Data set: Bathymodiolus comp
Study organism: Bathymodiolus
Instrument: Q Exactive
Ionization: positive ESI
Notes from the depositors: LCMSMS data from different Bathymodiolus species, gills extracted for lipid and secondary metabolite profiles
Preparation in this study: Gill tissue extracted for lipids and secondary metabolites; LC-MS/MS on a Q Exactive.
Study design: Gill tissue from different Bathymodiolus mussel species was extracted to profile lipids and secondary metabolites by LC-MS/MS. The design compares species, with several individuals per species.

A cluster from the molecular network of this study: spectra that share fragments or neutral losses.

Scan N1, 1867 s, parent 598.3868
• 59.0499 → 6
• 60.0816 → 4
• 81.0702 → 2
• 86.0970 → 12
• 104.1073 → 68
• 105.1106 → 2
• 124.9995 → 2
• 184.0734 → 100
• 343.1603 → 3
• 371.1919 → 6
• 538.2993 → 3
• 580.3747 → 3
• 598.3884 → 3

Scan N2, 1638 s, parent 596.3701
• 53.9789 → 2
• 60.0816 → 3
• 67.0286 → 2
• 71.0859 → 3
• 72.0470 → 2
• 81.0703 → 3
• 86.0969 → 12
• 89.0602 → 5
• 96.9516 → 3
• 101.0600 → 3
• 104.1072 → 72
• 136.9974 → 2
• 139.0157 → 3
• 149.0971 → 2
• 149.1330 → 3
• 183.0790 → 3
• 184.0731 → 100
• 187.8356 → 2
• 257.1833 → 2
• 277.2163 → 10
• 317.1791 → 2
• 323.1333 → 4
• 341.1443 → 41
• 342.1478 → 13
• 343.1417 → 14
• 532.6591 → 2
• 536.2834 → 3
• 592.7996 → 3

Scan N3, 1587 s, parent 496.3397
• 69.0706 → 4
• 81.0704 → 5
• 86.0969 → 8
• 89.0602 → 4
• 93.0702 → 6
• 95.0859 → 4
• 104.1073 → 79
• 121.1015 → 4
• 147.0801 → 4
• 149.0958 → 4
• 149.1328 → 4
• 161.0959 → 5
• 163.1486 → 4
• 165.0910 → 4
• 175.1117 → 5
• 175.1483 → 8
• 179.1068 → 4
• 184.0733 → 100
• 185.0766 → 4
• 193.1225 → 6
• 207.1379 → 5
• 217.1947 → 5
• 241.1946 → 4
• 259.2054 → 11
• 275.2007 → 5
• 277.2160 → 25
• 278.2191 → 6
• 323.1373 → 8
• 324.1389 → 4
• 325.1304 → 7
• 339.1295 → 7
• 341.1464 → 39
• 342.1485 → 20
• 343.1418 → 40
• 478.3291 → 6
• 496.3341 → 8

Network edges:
N1 = N2 +H2 (2.0168)
N2 = N3 +C8H4 (100.0303)

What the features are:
N1: Lipid: LPC 24:5 (C32H56NO7P, [M+H]+). Double-bond position and branching are not determined.
N2: lysophosphatidylcholine; LPC 24:6; C32H54NO7P; [M+H]+. Double-bond position and branching are not determined.
N3: LPC 16:0, C24H50NO7P, [M+H]+; lysophosphatidylcholine by its class-specific fragments. The spectrum gives chain length, not branching or attachment site.
